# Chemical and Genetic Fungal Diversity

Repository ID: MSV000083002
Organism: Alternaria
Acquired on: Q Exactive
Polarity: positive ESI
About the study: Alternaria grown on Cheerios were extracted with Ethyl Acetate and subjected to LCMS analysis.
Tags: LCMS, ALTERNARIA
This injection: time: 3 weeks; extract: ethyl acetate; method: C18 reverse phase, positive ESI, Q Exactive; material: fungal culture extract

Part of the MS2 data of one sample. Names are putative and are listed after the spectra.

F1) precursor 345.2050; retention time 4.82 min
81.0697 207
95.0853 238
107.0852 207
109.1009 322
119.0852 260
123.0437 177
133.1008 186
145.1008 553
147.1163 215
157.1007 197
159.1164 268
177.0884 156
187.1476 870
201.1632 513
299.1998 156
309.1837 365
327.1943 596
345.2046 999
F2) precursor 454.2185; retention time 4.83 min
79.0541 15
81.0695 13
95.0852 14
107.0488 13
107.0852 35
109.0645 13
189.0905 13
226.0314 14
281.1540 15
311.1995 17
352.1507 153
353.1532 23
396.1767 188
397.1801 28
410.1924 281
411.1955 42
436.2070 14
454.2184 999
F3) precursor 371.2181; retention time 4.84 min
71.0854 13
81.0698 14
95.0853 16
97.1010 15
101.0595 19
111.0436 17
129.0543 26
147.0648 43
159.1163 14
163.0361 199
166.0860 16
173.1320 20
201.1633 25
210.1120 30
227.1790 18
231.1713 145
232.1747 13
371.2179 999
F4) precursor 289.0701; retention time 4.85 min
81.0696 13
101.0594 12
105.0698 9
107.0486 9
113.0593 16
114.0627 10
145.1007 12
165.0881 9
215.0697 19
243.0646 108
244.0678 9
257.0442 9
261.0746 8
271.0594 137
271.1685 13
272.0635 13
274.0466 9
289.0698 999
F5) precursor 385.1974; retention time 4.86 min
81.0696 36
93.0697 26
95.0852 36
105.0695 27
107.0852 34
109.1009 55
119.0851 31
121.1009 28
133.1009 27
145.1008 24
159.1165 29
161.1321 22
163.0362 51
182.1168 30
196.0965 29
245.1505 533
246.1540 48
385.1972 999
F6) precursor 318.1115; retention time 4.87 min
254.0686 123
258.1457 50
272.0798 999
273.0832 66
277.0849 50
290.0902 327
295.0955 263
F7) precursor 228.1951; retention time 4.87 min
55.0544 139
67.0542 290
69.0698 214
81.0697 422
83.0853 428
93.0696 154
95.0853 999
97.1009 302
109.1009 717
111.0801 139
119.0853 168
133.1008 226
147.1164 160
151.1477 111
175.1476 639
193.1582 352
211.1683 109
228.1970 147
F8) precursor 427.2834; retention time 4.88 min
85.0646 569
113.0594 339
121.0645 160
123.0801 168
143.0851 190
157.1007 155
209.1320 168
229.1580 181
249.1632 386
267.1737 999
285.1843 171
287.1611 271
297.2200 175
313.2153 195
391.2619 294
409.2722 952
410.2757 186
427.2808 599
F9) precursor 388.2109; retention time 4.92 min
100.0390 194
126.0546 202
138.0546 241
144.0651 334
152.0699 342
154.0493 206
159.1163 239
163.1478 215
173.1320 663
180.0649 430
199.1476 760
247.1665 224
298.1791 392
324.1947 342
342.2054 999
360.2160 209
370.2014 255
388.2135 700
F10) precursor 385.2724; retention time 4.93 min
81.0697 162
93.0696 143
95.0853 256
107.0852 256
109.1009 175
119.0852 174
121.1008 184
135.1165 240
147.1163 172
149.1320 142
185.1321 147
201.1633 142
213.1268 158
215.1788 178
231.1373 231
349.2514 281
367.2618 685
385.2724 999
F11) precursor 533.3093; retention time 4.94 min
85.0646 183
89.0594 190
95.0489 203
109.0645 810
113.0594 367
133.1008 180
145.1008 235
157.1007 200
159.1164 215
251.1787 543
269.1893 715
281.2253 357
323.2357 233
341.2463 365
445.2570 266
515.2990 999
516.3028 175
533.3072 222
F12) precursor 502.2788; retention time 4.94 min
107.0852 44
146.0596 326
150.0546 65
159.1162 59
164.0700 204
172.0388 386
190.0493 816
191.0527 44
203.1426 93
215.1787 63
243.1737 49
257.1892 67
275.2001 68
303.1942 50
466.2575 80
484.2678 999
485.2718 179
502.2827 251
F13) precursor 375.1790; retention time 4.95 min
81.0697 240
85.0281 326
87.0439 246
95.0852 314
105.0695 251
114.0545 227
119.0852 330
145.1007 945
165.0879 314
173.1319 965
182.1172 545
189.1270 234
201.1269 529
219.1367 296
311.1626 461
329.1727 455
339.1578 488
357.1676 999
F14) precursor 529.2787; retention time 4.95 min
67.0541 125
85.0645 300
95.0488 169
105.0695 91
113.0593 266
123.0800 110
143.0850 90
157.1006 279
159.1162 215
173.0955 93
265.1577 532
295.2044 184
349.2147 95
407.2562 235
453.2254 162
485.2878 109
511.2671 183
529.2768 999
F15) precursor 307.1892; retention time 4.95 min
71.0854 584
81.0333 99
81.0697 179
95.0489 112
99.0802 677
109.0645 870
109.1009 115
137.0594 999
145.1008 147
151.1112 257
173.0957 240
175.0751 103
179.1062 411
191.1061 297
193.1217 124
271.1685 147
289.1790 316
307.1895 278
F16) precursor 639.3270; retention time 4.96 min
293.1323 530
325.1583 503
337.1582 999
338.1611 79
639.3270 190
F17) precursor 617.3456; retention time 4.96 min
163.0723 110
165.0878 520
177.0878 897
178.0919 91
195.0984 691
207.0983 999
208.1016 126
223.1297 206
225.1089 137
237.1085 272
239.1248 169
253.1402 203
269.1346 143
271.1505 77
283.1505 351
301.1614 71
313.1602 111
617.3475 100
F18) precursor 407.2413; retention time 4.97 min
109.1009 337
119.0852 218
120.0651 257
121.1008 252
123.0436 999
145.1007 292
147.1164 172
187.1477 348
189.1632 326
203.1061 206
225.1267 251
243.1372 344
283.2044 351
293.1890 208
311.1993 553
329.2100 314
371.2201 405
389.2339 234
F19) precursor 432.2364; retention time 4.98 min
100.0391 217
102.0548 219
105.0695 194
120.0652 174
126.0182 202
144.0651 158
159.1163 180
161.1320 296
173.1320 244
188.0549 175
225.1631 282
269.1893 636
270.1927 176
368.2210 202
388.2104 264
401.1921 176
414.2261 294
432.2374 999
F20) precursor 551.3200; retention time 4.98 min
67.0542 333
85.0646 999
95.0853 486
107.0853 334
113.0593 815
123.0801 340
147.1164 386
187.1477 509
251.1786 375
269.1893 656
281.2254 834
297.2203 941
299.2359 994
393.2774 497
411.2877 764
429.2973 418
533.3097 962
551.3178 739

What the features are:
F1 (345.2050): The ion is C21H29O4+.
Fragment ions: 81.0697 C6H9+ | 95.0853 C7H11+ | 107.0852 C8H11+ | 109.1009 C8H13+ | 119.0852 C9H11+ | 123.0437 C7H7O2+ | 133.1008 C10H13+ | 145.1008 C11H13+ | 147.1163 C11H15+ | 157.1007 C12H13+ | 159.1164 C12H15+ | 187.1476 C14H19+ | 201.1632 C15H21+ | 299.1998 C20H27O2+ (CH2O2 lost) | 309.1837 C21H25O2+ (2 H2O lost) | 327.1943 C21H27O3+ (H2O lost) | 345.2046 precursor
F2 (454.2185): Ion C24H33NNaO6+, likely [M+Na]+ of C24H33NO6; structure open.
Fragment ions: 79.0541 C6H7+ | 81.0695 C6H9+ | 95.0852 C7H11+ | 107.0488 C7H7O+ | 107.0852 C8H11+ | 109.0645 C7H9O+ | 189.0905 C12H13O2+ | 226.0314 C7H9NNaO6+ | 311.1995 C21H27O2+ | 352.1507 C19H23NNaO4+ | 396.1767 C21H27NNaO5+ (C3H6O lost) | 410.1924 C22H29NNaO5+ (C2H4O lost) | 436.2070 C24H31NNaO5+ (H2O lost) | 454.2184 precursor
F3 (371.2181): Ion C21H32NaO4+, likely [M+Na]+ of C21H32O4; structure open.
Fragment ions: 71.0854 C5H11+ | 81.0698 C6H9+ | 95.0853 C7H11+ | 97.1010 C7H13+ | 101.0595 C5H9O2+ | 111.0436 C6H7O2+ | 129.0543 C6H9O3+ | 147.0648 C6H11O4+ | 159.1163 C12H15+ | 163.0361 C7H8NaO3+ | 173.1320 C13H17+ | 201.1633 C15H21+ | 227.1790 C17H23+ | 231.1713 C14H24NaO+ | 371.2179 precursor
F4 (289.0701): Ion C15H13O6+, likely [M+H]+ of C15H12O6; structure open.
Fragment ions: 105.0698 C8H9+ | 107.0486 C7H7O+ | 215.0697 C13H11O3+ (C2H2O3 lost) | 243.0646 C14H11O4+ (CH2O2 lost) | 257.0442 C14H9O5+ (CH4O lost) | 261.0746 C14H13O5+ (CO lost) | 271.0594 C15H11O5+ (H2O lost) | 289.0698 precursor
F5 (385.1974): Ion C21H30NaO5+, likely [M+Na]+ of C21H30O5; structure open.
Fragment ions: 81.0696 C6H9+ | 93.0697 C7H9+ | 95.0852 C7H11+ | 105.0695 C8H9+ | 107.0852 C8H11+ | 109.1009 C8H13+ | 119.0851 C9H11+ | 133.1009 C10H13+ | 145.1008 C11H13+ | 159.1165 C12H15+ | 161.1321 C12H17+ | 163.0362 C7H8NaO3+ | 245.1505 C14H22NaO2+ | 385.1972 precursor
F6 (318.1115): Unassigned.
F7 (228.1951): The ion is C13H26NO2+. Class: Fatty Acyls.
Fragment ions: 55.0544 C4H7+ | 67.0542 C5H7+ | 69.0698 C5H9+ | 81.0697 C6H9+ | 83.0853 C6H11+ | 93.0696 C7H9+ | 95.0853 C7H11+ | 97.1009 C7H13+ | 109.1009 C8H13+ | 111.0801 C7H11O+ | 119.0853 C9H11+ | 133.1008 C10H13+ (C3H13NO2 lost) | 147.1164 C11H15+ (C2H11NO2 lost) | 151.1477 C11H19+ (C2H7NO2 lost) | 175.1476 C13H19+ (2 H2O + NH3 lost) | 193.1582 C13H21O+ (H2O + NH3 lost) | 211.1683 C13H23O2+ (NH3 lost) | 228.1970 precursor
F8 (427.2834): The ion is C27H39O4+. Class: Steroids and steroid derivatives.
Fragment ions: 85.0646 C5H9O+ | 113.0594 C6H9O2+ | 121.0645 C8H9O+ | 123.0801 C8H11O+ | 143.0851 C11H11+ | 157.1007 C12H13+ | 209.1320 C16H17+ | 229.1580 C16H21O+ | 249.1632 C19H21+ | 267.1737 C19H23O+ | 285.1843 C19H25O2+ | 297.2200 C21H29O+ | 313.2153 C21H29O2+ | 391.2619 C27H35O2+ (2 H2O lost) | 409.2722 C27H37O3+ (H2O lost) | 427.2808 precursor
F9 (388.2109): Unassigned.
F10 (385.2724): The ion is C25H37O3+.
Fragment ions: 81.0697 C6H9+ | 93.0696 C7H9+ | 95.0853 C7H11+ | 107.0852 C8H11+ | 109.1009 C8H13+ | 119.0852 C9H11+ | 135.1165 C10H15+ | 147.1163 C11H15+ | 149.1320 C11H17+ | 185.1321 C14H17+ | 201.1633 C15H21+ | 213.1268 C15H17O+ | 215.1788 C16H23+ | 231.1373 C15H19O2+ | 349.2514 C25H33O+ (2 H2O lost) | 367.2618 C25H35O2+ (H2O lost) | 385.2724 precursor
F11 (533.3093): The ion is C30H45O8+.
Fragment ions: 85.0646 C5H9O+ | 95.0489 C6H7O+ | 109.0645 C7H9O+ | 113.0594 C6H9O2+ | 133.1008 C10H13+ | 145.1008 C11H13+ | 157.1007 C12H13+ | 159.1164 C12H15+ | 251.1787 C19H23+ | 269.1893 C19H25O+ | 281.2253 C21H29+ | 323.2357 C23H31O+ | 341.2463 C23H33O2+ | 445.2570 C26H37O6+ (C4H8O2 lost) | 515.2990 C30H43O7+ (H2O lost) | 533.3072 precursor
F12 (502.2788): The ion is C28H40NO7+.
Fragment ions: 107.0852 C8H11+ | 146.0596 C9H8NO+ | 150.0546 C8H8NO2+ | 159.1162 C12H15+ | 164.0700 C9H10NO2+ | 172.0388 C10H6NO2+ | 190.0493 C10H8NO3+ | 203.1426 C14H19O+ | 215.1787 C16H23+ | 243.1737 C17H23O+ | 257.1892 C18H25O+ | 275.2001 C18H27O2+ | 303.1942 C19H27O3+ | 466.2575 C28H36NO5+ (2 H2O lost) | 484.2678 C28H38NO6+ (H2O lost) | 502.2827 precursor
F13 (375.1790): The ion is C21H27O6+.
Fragment ions: 81.0697 C6H9+ | 85.0281 C4H5O2+ | 87.0439 C4H7O2+ | 95.0852 C7H11+ | 105.0695 C8H9+ | 119.0852 C9H11+ | 145.1007 C11H13+ | 173.1319 C13H17+ | 189.1270 C13H17O+ | 201.1269 C14H17O+ | 219.1367 C14H19O2+ | 311.1626 C20H23O3+ (CH2O2 + H2O lost) | 329.1727 C20H25O4+ (CH2O2 lost) | 339.1578 C21H23O4+ (2 H2O lost) | 357.1676 C21H25O5+ (H2O lost)
F14 (529.2787): The ion is C30H41O8+.
Fragment ions: 67.0541 C5H7+ | 85.0645 C5H9O+ | 95.0488 C6H7O+ | 105.0695 C8H9+ | 113.0593 C6H9O2+ | 123.0800 C8H11O+ | 143.0850 C11H11+ | 157.1006 C12H13+ | 159.1162 C12H15+ | 173.0955 C12H13O+ | 265.1577 C19H21O+ | 295.2044 C21H27O+ | 349.2147 C24H29O2+ | 407.2562 C27H35O3+ | 453.2254 C27H33O6+ (C3H8O2 lost) | 485.2878 C29H41O6+ (CO2 lost) | 511.2671 C30H39O7+ (H2O lost) | 529.2768 precursor
F15 (307.1892): The ion is C18H27O4+.
Fragment ions: 71.0854 C5H11+ | 81.0333 C5H5O+ | 81.0697 C6H9+ | 95.0489 C6H7O+ | 99.0802 C6H11O+ | 109.0645 C7H9O+ | 109.1009 C8H13+ | 137.0594 C8H9O2+ | 145.1008 C11H13+ | 151.1112 C10H15O+ | 173.0957 C12H13O+ | 175.0751 C11H11O2+ | 179.1062 C11H15O2+ | 191.1061 C12H15O2+ | 193.1217 C12H17O2+ | 271.1685 C18H23O2+ (2 H2O lost) | 289.1790 C18H25O3+ (H2O lost) | 307.1895 precursor
F16 (639.3270): Not annotated.
F17 (617.3456): Unassigned.
F18 (407.2413): Ion C23H35O6+, likely [M+H]+ of C23H34O6; structure open. Class: Prenol lipids.
Fragment ions: 109.1009 C8H13+ | 119.0852 C9H11+ | 123.0436 C7H7O2+ | 145.1007 C11H13+ | 147.1164 C11H15+ | 187.1477 C14H19+ | 189.1632 C14H21+ | 203.1061 C13H15O2+ | 243.1372 C16H19O2+ | 283.2044 C20H27O+ | 293.1890 C21H25O+ | 311.1993 C21H27O2+ (C2H8O4 lost) | 329.2100 C21H29O3+ (C2H6O3 lost) | 371.2201 C23H31O4+ (2 H2O lost)
F19 (432.2364): Ion C24H34NO6+, likely [M+H]+ of C24H33NO6; structure open.
Fragment ions: 100.0391 C4H6NO2+ | 102.0548 C4H8NO2+ | 105.0695 C8H9+ | 120.0652 C4H10NO3+ | 126.0182 C5H4NO3+ | 144.0651 C6H10NO3+ | 159.1163 C12H15+ | 161.1320 C12H17+ | 173.1320 C13H17+ | 188.0549 C7H10NO5+ | 225.1631 C17H21+ | 269.1893 C19H25O+ | 368.2210 C23H30NO3+ (CH2O2 + H2O lost) | 388.2104 C22H30NO5+ (C2H4O lost) | 414.2261 C24H32NO5+ (H2O lost) | 432.2374 precursor
F20 (551.3200): The ion is C30H47O9+.
Fragment ions: 67.0542 C5H7+ | 85.0646 C5H9O+ | 95.0853 C7H11+ | 107.0853 C8H11+ | 113.0593 C6H9O2+ | 123.0801 C8H11O+ | 147.1164 C11H15+ | 187.1477 C14H19+ | 251.1786 C19H23+ | 269.1893 C19H25O+ | 281.2254 C21H29+ | 297.2203 C21H29O+ | 299.2359 C21H31O+ | 393.2774 C27H37O2+ | 411.2877 C27H39O3+ | 429.2973 C27H41O4+ | 533.3097 C30H45O8+ (H2O lost) | 551.3178 precursor
